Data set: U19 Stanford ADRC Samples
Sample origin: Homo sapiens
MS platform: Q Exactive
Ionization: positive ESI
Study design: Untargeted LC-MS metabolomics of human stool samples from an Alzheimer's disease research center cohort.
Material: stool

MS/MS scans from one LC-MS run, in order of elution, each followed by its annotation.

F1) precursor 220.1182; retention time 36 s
57.0704 : 3 = C4H9+
59.0496 : 3 = C3H7O+
60.0449 : 4
69.0702 : 4 = C5H9+
72.0447 : 9 = C3H6NO+
85.0649 : 8 = C5H9O+
86.0966 : 4 = C5H12N+
90.0550 : 100 = C3H8NO2+
91.0584 : 4
95.0492 : 4 = C6H7O+
98.0237 : 8 = C4H4NO2+
103.0755 : 7 = C5H11O2+ from *C(O)C(C)(C)CO
116.0344 : 15 = C4H6NO3+ from *C(=O)NCCC(=O)O
124.0760 : 11 = C7H10NO+
132.1022 : 4
142.0865 : 6 = C7H12NO2+
174.1127 : 3 = C8H16NO3+
184.0972 : 22 = C9H14NO3+
185.1007 : 2
202.1079 : 33 = C9H16NO4+
203.1112 : 3
220.1181 : 35 = C9H18NO5+ precursor
Call: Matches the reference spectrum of pantothenic acid. Formula C9H17NO5, ion [M+H]+, structure CC(C)(CO)C(O)C(=O)NCCC(=O)O.

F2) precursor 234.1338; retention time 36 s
55.0547 : 8 = C4H7+
74.0603 : 18 = C3H8NO+
84.0809 : 11 = C5H10N+
86.0966 : 6 = C5H12N+
100.0758 : 23 = C5H10NO+
101.0599 : 19 = C5H9O2+
112.0759 : 25 = C6H10NO+
116.0708 : 12 = C5H10NO2+
126.0916 : 14 = C7H12NO+
130.0866 : 15 = C6H12NO2+
138.0917 : 7 = C8H12NO+
144.1022 : 22 = C7H14NO2+
156.1021 : 90 = C8H14NO2+
157.1055 : 7
172.0970 : 29 = C8H14NO3+
174.1127 : 68 = C8H16NO3+
190.1077 : 13 = C8H16NO4+
192.1234 : 35 = C8H18NO4+
198.1130 : 7 = C10H16NO3+
216.1233 : 100 = C10H18NO4+
217.1266 : 11
234.1338 : 15 = C10H20NO5+ precursor
Call: Composition C10H20NO5+; not identified further.

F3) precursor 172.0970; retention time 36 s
55.0548 : 14 = C4H7+
72.0447 : 29 = C3H6NO+
81.0701 : 9 = C6H9+
83.0493 : 10 = C5H7O+
86.0966 : 13 = C5H12N+
95.0492 : 9 = C6H7O+
95.0856 : 9 = C7H11+
97.0649 : 17 = C6H9O+
98.0966 : 11 = C6H12N+
99.0442 : 10 = C5H7O2+
99.0806 : 12 = C6H11O+
100.0758 : 14 = C5H10NO+
100.1122 : 9 = C6H14N+
101.0599 : 30 = C5H9O2+
109.0650 : 13 = C7H9O+
111.0807 : 8 = C7H11O+
126.0916 : 100 = C7H12NO+
127.0756 : 9 = C7H11O2+
137.0601 : 13 = C8H9O2+
144.1022 : 40 = C7H14NO2+
155.1069 : 18
172.0970 : 39 = C8H14NO3+ precursor
Call: Composition C8H14NO3+; not identified further.

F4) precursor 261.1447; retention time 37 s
69.0702 : 4
84.0446 : 43 = C4H6NO+
86.0966 : 58 = C5H12N+
87.0999 : 4
96.0444 : 3
102.0551 : 9 = C4H8NO2+
127.0505 : 2
129.0661 : 27 = C5H9N2O2+
132.1022 : 41 = C6H14NO2+
133.1056 : 3
138.0553 : 3
143.1182 : 10 = C7H15N2O+
169.1338 : 3
171.1129 : 2
184.0609 : 4
197.1290 : 100 = C10H17N2O2+
198.1325 : 11
216.0869 : 7 = C9H14NO5+
225.1236 : 5 = C11H17N2O3+
242.1500 : 4
243.1342 : 48 = C11H19N2O4+
244.1376 : 6
Call: C11H21N2O5+; most likely C11H20N2O5 as [M+H]+. No structure assigned.
Chance of each structure for C11H20N2O5 [M+H]+: glutamylisoleucine, CCC(C)C(NC(=O)C(N)CCC(=O)O)C(=O)O: 43%; Glu-Leu, CC(C)CC(NC(=O)C(N)CCC(=O)O)C(=O)O: 3%; gamma-Glu-Ile, CCC(C)C(NC(=O)CCC(N)C(=O)O)C(=O)O: 3%; not listed: 51%

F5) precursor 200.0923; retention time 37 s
84.0445 : 4 = C4H6NO+
126.0916 : 15 = C7H12NO+
130.0502 : 3
137.0601 : 2
154.0865 : 100 = C8H12NO2+
155.0705 : 4 = C8H11O3+
155.0897 : 9
156.1021 : 3
182.0816 : 9 = C9H12NO3+
200.0922 : 22 = C9H14NO4+ precursor
Call: Composition C9H14NO4+; not identified further. Class: Carboxylic acids and derivatives.

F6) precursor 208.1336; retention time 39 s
55.0548 : 18 = C4H7+
59.0496 : 8 = C3H7O+
77.0600 : 3 = C3H9O2+
83.0494 : 9 = C5H7O+
87.0442 : 21 = C4H7O2+
89.0598 : 6
101.0599 : 39 = C5H9O2+
103.0391 : 17
108.0810 : 64 = C7H10N+
109.0763 : 4
109.0843 : 5
110.0603 : 23 = C6H8NO+
120.0811 : 3 = C8H10N+
124.0761 : 6 = C7H10NO+
148.1124 : 3 = C10H14N+
162.0915 : 2
163.0965 : 6
164.1072 : 2
190.0869 : 3
191.1184 : 4
192.1023 : 2
208.1336 : 100 = C12H18NO2+ precursor
Call: Composition C12H18NO2+; not identified further.

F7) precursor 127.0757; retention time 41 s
55.0548 : 4
57.0340 : 11 = C3H5O+
67.0546 : 5 = C5H7+
71.0495 : 8 = C4H7O+
79.0545 : 15 = C6H7+
81.0337 : 16 = C5H5O+
81.0450 : 4
81.0701 : 63 = C6H9+
82.0653 : 7
82.0735 : 4
83.0493 : 7 = C5H7O+
84.9599 : 6
85.0286 : 100 = C4H5O2+
85.0649 : 10 = C5H9O+
86.0319 : 4
100.0244 : 6
100.0394 : 3
105.0035 : 4
108.0445 : 6
109.0286 : 4
109.0650 : 13 = C7H9O+
127.0757 : 40 = C7H11O2+ precursor
Call: Composition C7H11O2+; not identified further.

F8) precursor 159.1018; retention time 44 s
55.0183 : 3
55.9349 : 2
70.0655 : 3
71.0495 : 2
72.9374 : 2
81.0701 : 8 = C6H9+
95.0856 : 7 = C7H11+
97.0649 : 100 = C6H9O+
98.0682 : 7
100.0394 : 3
100.0757 : 7
112.0758 : 5
113.0598 : 3
113.9639 : 12
123.0806 : 7 = C8H11O+
128.9510 : 3
131.9745 : 3
135.9457 : 2
141.0913 : 44 = C8H13O2+
142.0946 : 4
Call: C8H15O3+; most likely C8H14O3 as [M+H]+. No structure assigned.

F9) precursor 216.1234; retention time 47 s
81.0337 : 3
100.0758 : 3
112.0759 : 4
138.0917 : 46 = C8H12NO+
139.0950 : 4
152.1072 : 15 = C9H14NO+
180.1022 : 5 = C10H14NO2+
198.1130 : 100 = C10H16NO3+
199.1164 : 12
216.1232 : 10 = C10H18NO4+ precursor
Call: C10H18NO4+; most likely C10H17NO4 as [M+H]+. No structure assigned.
Chance of each structure for C10H17NO4 [M+H]+: 2-(cyclopentylamino)pentanedioic acid, O=C(O)CCC(NC1CCCC1)C(=O)O: 20%; not listed: 80%

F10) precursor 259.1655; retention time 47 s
55.0547 : 5 = C4H7+
59.0497 : 1
83.0493 : 2 = C5H7O+
86.0966 : 1
100.0758 : 2 = C5H10NO+
101.0598 : 27 = C5H9O2+
102.0633 : 1
121.0650 : 4 = C8H9O+
132.1022 : 1
138.0916 : 1
159.1129 : 2 = C7H15N2O2+
170.0813 : 1
197.1288 : 1
198.1130 : 6 = C10H16NO3+
216.1233 : 3 = C10H18NO4+
243.1342 : 1
259.1654 : 100 = C12H23N2O4+ precursor
Call: Composition C12H23N2O4+; not identified further.

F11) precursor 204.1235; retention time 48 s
70.0655 : 5 = C4H8N+
86.0602 : 9 = C4H8NO+
97.0649 : 8 = C6H9O+
101.0599 : 11 = C5H9O2+
109.0650 : 30 = C7H9O+
113.0962 : 7 = C7H13O+
121.0651 : 7 = C8H9O+
123.0807 : 7 = C8H11O+
125.0600 : 7 = C7H9O2+
126.0916 : 68 = C7H12NO+
127.0757 : 9 = C7H11O2+
127.0950 : 6
134.0814 : 7 = C5H12NO3+
143.0707 : 6 = C7H11O3+
144.1022 : 100 = C7H14NO2+
145.1055 : 7
151.0755 : 6 = C9H11O2+
155.1069 : 9
162.1126 : 28 = C7H16NO3+
169.0862 : 11 = C9H13O3+
186.1129 : 32 = C9H16NO3+
204.1236 : 5 = C9H18NO4+ precursor
Call: Composition C9H18NO4+; not identified further.

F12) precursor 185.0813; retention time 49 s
55.0184 : 36 = C3H3O+
79.0545 : 27 = C6H7+
85.0286 : 30 = C4H5O2+
85.0649 : 25 = C5H9O+
93.0700 : 24 = C7H9+
95.0856 : 32 = C7H11+
97.0649 : 48 = C6H9O+
98.0601 : 20
109.0650 : 100 = C7H9O+
113.0963 : 43 = C7H13O+
121.0651 : 63 = C8H9O+
125.0600 : 34 = C7H9O2+
125.0963 : 26
126.0916 : 62
127.0756 : 24 = C7H11O2+
139.0757 : 21 = C8H11O2+
140.0710 : 28
141.0914 : 44 = C8H13O2+
149.0599 : 29 = C9H9O2+
155.1069 : 25
167.1068 : 22
168.1022 : 27
Call: Composition C9H13O4+; not identified further.

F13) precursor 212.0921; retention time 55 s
72.0811 : 11 = C4H10N+
84.0446 : 8 = C4H6NO+
95.0492 : 13 = C6H7O+
100.0758 : 24 = C5H10NO+
101.0600 : 6 = C5H9O2+
105.0338 : 8 = C7H5O+
121.0649 : 7 = C8H9O+
138.0917 : 100 = C8H12NO+
139.0393 : 23 = C7H7O3+
139.0950 : 7
149.0600 : 21 = C9H9O2+
166.0865 : 89 = C9H12NO2+
167.0704 : 21 = C9H11O3+
167.0899 : 8
168.0657 : 8 = C8H10NO3+
184.0972 : 82 = C9H14NO3+
185.1005 : 7
193.0975 : 8
194.0817 : 29 = C10H12NO3+
195.0658 : 10 = C10H11O4+
196.0973 : 9
212.0920 : 21 = C10H14NO4+ precursor
Call: Composition C10H14NO4+; not identified further. Class: Carboxylic acids and derivatives.
Chance of each structure for C10H15NO5 [M+H-H2O]+: 2-(2-oxopiperidin-1-yl)pentanedioic acid, O=C(O)CCC(C(=O)O)N1CCCCC1=O: 12%; O=C(O)CCCCN1C(=O)CCC1C(=O)O (in silico): 5%; not listed: 83%

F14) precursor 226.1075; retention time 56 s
55.0548 : 16 = C4H7+
59.0496 : 5 = C3H7O+
70.0654 : 3 = C4H8N+
83.0494 : 8 = C5H7O+
90.9765 : 5
98.0600 : 3 = C5H8NO+
100.0756 : 3 = C5H10NO+
101.0598 : 32 = C5H9O2+
110.0602 : 6 = C6H8NO+
126.0552 : 58 = C6H8NO2+
127.0582 : 3
127.0869 : 4
152.0707 : 5 = C8H10NO2+
163.0864 : 4
165.1022 : 4
180.0658 : 7 = C9H10NO3+
181.0974 : 8
182.0811 : 3 = C9H12NO3+
207.1128 : 3
209.0800 : 3
209.1284 : 4
226.1072 : 100 = C11H16NO4+ precursor
Call: C11H16NO4+; most likely C11H15NO4 as [M+H]+. No structure assigned.
Chance of each structure for C11H15NO4 [M+H]+: 5-(3-hydroxy-2-methyl-4-oxo-1-pyridinyl)pentanoic acid, Cc1c(O)c(=O)ccn1CCCCC(=O)O: 25%; Cc1cc(O)cc(=O)n1CCCCC(=O)O (in silico): 4%; not listed: 71%

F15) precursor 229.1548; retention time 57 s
69.0702 : 3
70.0655 : 12 = C4H8N+
72.0811 : 13 = C4H10N+
84.0446 : 2
86.0966 : 73 = C5H12N+
87.1000 : 4
100.0759 : 3
116.0709 : 100 = C5H10NO2+
117.0741 : 6
138.0918 : 14 = C8H12NO+
166.0865 : 11 = C9H12NO2+
183.1133 : 7 = C9H15N2O2+
184.0973 : 30 = C9H14NO3+
211.1082 : 4
212.0921 : 11
229.1549 : 17 = C11H21N2O3+ precursor
Call: C11H21N2O3+; most likely C11H20N2O3 as [M+H]+. No structure assigned.
Chance of each structure for C11H20N2O3 [M+H]+: H-Ile-Pro-OH, CCC(C)C(N)C(=O)N1CCCC1C(=O)O: 9%; Leucylproline, CC(C)CC(N)C(=O)N1CCCC1C(=O)O: 7%; 1-[(2S)-2-aminohexanoyl]pyrrolidine-2-carboxylic acid, CCCCC(N)C(=O)N1CCCC1C(=O)O: 4%; not listed: 80%

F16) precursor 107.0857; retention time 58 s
65.0390 : 7 = C5H5+
67.0546 : 7 = C5H7+
79.0545 : 79 = C6H7+
80.0497 : 6
80.0578 : 5
91.0543 : 100 = C7H7+
92.0576 : 7
92.0621 : 2
95.0492 : 4
105.0700 : 36
107.0857 : 90 = C8H11+ precursor
Call: Composition C8H11+; not identified further.

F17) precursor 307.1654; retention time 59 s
55.0548 : 7 = C4H7+
83.0493 : 3
100.0758 : 63 = C5H10NO+
101.0599 : 9 = C5H9O2+
101.0791 : 3
108.0445 : 6 = C6H6NO+
126.0553 : 2
207.1132 : 78 = C11H15N2O2+
208.1166 : 10
307.1655 : 100 = C16H23N2O4+ precursor
Call: Tentative composition C16H23N2O4+. This ion alone may not settle the call.

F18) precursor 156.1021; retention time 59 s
67.0546 : 1 = C5H7+
82.0653 : 1 = C5H8N+
83.0493 : 2 = C5H7O+
93.0700 : 3 = C7H9+
95.0491 : 2 = C6H7O+
95.0856 : 2 = C7H11+
97.0077 : 1
97.0286 : 2 = C5H5O2+
97.0649 : 12 = C6H9O+
98.0602 : 3 = C5H8NO+
99.0442 : 2 = C5H7O2+
100.0758 : 2 = C5H10NO+
101.0235 : 1
106.9921 : 3
110.0603 : 1 = C6H8NO+
111.0443 : 5 = C6H7O2+
111.0806 : 11 = C7H11O+
112.0759 : 10 = C6H10NO+
125.0028 : 3
138.0916 : 4 = C8H12NO+
139.0757 : 16 = C8H11O2+
156.1021 : 100 = C8H14NO2+ precursor
Call: Composition C8H14NO2+; not identified further.

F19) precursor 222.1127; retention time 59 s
55.0548 : 18 = C4H7+
58.0656 : 27 = C3H8N+
59.0496 : 6 = C3H7O+
91.0543 : 8 = C7H7+
93.0699 : 10 = C7H9+
99.0441 : 30 = C5H7O2+
101.0598 : 28 = C5H9O2+
119.0494 : 24 = C8H7O+
120.0810 : 37 = C8H10N+
121.0651 : 7 = C8H9O+
122.0602 : 48 = C7H8NO+
135.0444 : 5 = C8H7O2+
148.0760 : 6 = C9H10NO+
163.0393 : 6 = C9H7O3+
165.0548 : 7 = C9H9O3+
166.0864 : 23 = C9H12NO2+
176.0707 : 11 = C10H10NO2+
177.1026 : 7
178.1229 : 23 = C11H16NO+
204.0633 : 8
204.1387 : 27
222.1127 : 100 = C12H16NO3+ precursor
Call: Composition C12H16NO3+; not identified further.

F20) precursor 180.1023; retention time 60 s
55.0547 : 26 = C4H7+
73.0287 : 5 = C3H5O2+
80.0497 : 91 = C5H6N+
81.0530 : 6
83.0493 : 14 = C5H7O+
85.0285 : 17 = C4H5O2+
94.0652 : 9 = C6H8N+
101.0598 : 49 = C5H9O2+
111.9685 : 18
120.0811 : 7 = C8H10N+
121.0651 : 9 = C8H9O+
127.0391 : 8
134.0966 : 6 = C9H12N+
135.0807 : 6 = C9H11O+
136.0761 : 15 = C8H10NO+
137.1077 : 28
139.9635 : 6
150.0915 : 14 = C9H12NO+
162.0760 : 6
163.1231 : 10
164.0708 : 7 = C9H10NO2+
180.1021 : 100 = C10H14NO2+ precursor
Call: Composition C10H14NO2+; not identified further.

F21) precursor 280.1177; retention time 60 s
55.0548 : 13 = C4H7+
101.0598 : 19 = C5H9O2+
120.0810 : 11 = C8H10N+
122.0715 : 14
134.0604 : 8 = C8H8NO+
137.0714 : 17
160.1122 : 8 = C11H14N+
176.1072 : 65 = C11H14NO+
178.1229 : 13 = C11H16NO+
181.0973 : 10
188.1074 : 17 = C12H14NO+
196.1335 : 10 = C11H18NO2+
204.1022 : 78 = C12H14NO2+
205.1062 : 8
206.1178 : 32 = C12H16NO2+
216.1020 : 13 = C13H14NO2+
222.1127 : 28 = C12H16NO3+
234.1126 : 100 = C13H16NO3+
235.1161 : 15
252.1232 : 26 = C13H18NO4+
262.1074 : 20 = C14H16NO4+
280.1182 : 12 = C14H18NO5+ precursor
Call: Tentative composition C14H18NO5+.

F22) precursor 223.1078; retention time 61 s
58.0656 : 6 = C3H8N+
93.0699 : 5 = C7H9+ from *Cc1ccccc1
99.0442 : 4
101.0598 : 4 = C5H9O2+
119.0493 : 4 = C8H7O+
120.0810 : 100 = C8H10N+ phenylalanine immonium
121.0650 : 5 = C8H9O+
121.0843 : 9
131.0493 : 2 = C9H7O+
165.0548 : 7 = C9H9O3+
166.0864 : 62 = C9H12NO2+ from *NC(Cc1ccccc1)C(=O)O
167.0898 : 8
177.1025 : 21 = C10H13N2O+
178.1058 : 3
178.1229 : 3
223.1076 : 4 = C11H15N2O3+ precursor
Call: [M+H]+, C11H14N2O3, NCC(=O)NC(Cc1ccccc1)C(=O)O, Glycyl-L-phenylalanine [level 2]

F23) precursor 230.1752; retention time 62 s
69.0702 : 1
70.0655 : 4 = C4H8N+
72.0811 : 3 = C4H10N+
86.0965 : 18 = C5H12N+
87.0999 : 2
93.0699 : 1
95.0856 : 1
96.0808 : 1
97.0649 : 8 = C6H9O+
116.0708 : 22 = C5H10NO2+
117.0741 : 4
139.0757 : 2
167.0705 : 1
167.0818 : 1
184.0972 : 1
184.1335 : 5 = C10H18NO2+
194.1544 : 12 = C12H20NO+
195.1580 : 2
212.0918 : 1
212.1648 : 35 = C12H22NO2+
213.1683 : 4
230.1752 : 100 = C12H24NO3+ precursor
Call: C12H24NO3+; most likely C12H23NO3 as [M+H]+. No structure assigned.

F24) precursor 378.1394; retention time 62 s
69.0339 : 2
85.0285 : 9 = C4H5O2+
95.0494 : 5 = C6H7O+
97.0286 : 3
101.0599 : 2
122.0715 : 24
123.0442 : 11 = C7H7O2+
127.0393 : 4
140.0471 : 38 = C7H8O3+•
141.0509 : 2
144.0481 : 6
145.0501 : 3
149.0828 : 6
150.0589 : 2
155.0704 : 63 = C8H11O3+
156.0740 : 5
180.0869 : 6 = C6H14NO5+
181.0496 : 7 = C9H9O4+
199.0605 : 100 = C9H11O5+
200.0641 : 8
201.1242 : 2
265.1118 : 17
Call: [M+NH4]+ of C15H20O10: Glucosyringic acid, COc1cc(C(=O)O)cc(OC)c1OC1OC(CO)C(O)C(O)C1O, or an isomer much like it. Class: Tannins.
Chance of each structure for C15H20O10 [M+NH4]+: Glucosyringic acid, COc1cc(C(=O)O)cc(OC)c1OC1OC(CO)C(O)C(O)C1O: 39%; Benzoic acid + 1O, 2MeO, O-Hex, COc1cc(C(=O)OC2OC(CO)C(O)C(O)C2O)cc(OC)c1O: 12%; not listed: 49%

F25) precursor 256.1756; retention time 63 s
89.0598 : 100 = C4H9O2+ from *CCOCCO
90.0631 : 5
133.0862 : 66 = C6H13O3+ from *CCOCCOCCO
134.0895 : 5
151.0966 : 5 = C6H15O4+ from *OCCOCCOCCO
177.1123 : 8 = C8H17O4+ from *CCOCCOCCOCCO
195.1231 : 4
239.1490 : 70 = C10H23O6+
240.1519 : 8
Call: [M+NH4]+ of C10H22O6: pentaethylene glycol, OCCOCCOCCOCCOCCO.
Chance of each structure for C10H22O6 [M+NH4]+: pentaethylene glycol, OCCOCCOCCOCCOCCO: 91%; not listed: 9%
